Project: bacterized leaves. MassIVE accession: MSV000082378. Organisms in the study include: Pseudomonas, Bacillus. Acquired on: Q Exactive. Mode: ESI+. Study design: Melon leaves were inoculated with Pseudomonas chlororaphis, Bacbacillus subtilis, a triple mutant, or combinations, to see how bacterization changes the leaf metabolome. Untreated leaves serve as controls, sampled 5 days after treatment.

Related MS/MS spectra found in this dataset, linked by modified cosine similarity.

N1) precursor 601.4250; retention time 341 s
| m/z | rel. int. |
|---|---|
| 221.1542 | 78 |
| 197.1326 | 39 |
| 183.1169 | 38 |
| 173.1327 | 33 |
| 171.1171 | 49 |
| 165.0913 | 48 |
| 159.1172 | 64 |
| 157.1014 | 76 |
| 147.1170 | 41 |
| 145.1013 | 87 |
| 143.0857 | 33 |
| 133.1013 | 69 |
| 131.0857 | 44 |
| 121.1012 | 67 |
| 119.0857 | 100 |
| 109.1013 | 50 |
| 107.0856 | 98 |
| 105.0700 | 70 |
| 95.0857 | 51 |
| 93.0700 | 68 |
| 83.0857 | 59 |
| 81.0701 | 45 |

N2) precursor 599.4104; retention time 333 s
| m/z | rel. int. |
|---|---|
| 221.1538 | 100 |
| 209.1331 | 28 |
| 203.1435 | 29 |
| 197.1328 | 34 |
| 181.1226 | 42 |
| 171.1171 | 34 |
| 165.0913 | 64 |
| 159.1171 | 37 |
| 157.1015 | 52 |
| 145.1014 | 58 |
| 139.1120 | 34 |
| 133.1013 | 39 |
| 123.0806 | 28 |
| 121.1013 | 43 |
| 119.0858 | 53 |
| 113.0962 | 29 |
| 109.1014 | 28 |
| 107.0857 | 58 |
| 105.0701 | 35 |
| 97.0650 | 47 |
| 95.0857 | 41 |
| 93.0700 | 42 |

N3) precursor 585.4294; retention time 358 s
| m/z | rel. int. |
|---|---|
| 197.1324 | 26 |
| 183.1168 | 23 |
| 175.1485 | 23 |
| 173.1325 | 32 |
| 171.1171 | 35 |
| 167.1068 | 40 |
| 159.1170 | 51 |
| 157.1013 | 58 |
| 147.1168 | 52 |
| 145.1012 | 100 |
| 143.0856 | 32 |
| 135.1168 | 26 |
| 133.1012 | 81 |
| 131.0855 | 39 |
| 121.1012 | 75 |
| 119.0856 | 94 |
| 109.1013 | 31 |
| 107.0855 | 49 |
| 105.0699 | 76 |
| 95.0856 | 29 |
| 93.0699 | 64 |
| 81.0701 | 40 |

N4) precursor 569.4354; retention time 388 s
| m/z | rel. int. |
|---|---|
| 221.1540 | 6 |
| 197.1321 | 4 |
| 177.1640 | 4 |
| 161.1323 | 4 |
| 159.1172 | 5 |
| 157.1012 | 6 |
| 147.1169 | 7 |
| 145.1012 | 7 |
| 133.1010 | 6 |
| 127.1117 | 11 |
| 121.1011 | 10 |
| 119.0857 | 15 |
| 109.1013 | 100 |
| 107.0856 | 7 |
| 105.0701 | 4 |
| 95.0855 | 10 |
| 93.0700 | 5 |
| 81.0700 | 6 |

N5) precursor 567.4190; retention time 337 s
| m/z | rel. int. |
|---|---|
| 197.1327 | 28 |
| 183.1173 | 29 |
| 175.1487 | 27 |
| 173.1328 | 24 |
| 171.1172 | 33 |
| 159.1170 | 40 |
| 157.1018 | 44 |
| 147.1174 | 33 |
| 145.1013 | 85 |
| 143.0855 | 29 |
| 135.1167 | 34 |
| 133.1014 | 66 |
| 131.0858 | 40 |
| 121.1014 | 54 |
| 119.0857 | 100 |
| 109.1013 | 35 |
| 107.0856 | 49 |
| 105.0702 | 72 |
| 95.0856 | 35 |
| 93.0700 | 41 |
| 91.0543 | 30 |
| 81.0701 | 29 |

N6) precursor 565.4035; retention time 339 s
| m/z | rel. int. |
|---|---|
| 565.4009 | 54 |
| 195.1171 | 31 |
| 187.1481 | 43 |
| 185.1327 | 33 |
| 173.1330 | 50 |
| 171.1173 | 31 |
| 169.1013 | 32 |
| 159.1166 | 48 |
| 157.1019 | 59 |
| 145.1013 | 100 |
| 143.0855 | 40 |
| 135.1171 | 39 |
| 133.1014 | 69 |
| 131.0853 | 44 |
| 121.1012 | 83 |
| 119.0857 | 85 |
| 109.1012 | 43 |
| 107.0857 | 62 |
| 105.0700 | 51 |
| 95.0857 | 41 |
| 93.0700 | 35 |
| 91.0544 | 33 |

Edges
N3 vs N5: delta m/z 18.0104, +H2O
N3 vs N6: delta m/z 20.0259, +H4O
N1 vs N3: delta m/z 15.9956, +O
N4 vs N5: delta m/z 2.0164, +H2
N1 vs N2: delta m/z 2.0146, +H2

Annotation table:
N3: Level 3: C40H56O3 | [M+H]+ | Antheraxanthin or isomer | CC(C=CC=C(C)C=CC1=C(C)CC(O)CC1(C)C)=CC=CC=C(C)C=CC=C(C)C=CC12OC1(C)CC(O)CC2(C)C
N5: Ion formula C40H55O2+; adduct and structure open. Class: Prenol lipids.
N6: Fragment formulas: 145.1013 C11H13+, 133.1014 C10H13+, 121.1012 C9H13+, 119.0857 C9H11+. [M+H]+ of C40H52O2. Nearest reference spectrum Alloxanthin, CC(C#CC1=C(C)CC(O)CC1(C)C)=CC=CC(C)=CC=CC=C(C)C=CC=C(C)C#CC1=C(C)CC(O)CC1(C)C; the fit is partial, so an isomer is as likely. Class: Prenol lipids.
N1: Ion formula C40H57O4+; adduct and structure open. Class: Prenol lipids.
N4: Ion formula C40H57O2+; adduct and structure open. Class: Prenol lipids.
N2: Fragments: 221.1538 C14H21O2+, 165.0913 C10H13O2+, 107.0857 C8H11+. Best ion formula, uncertain: C40H55O4+.
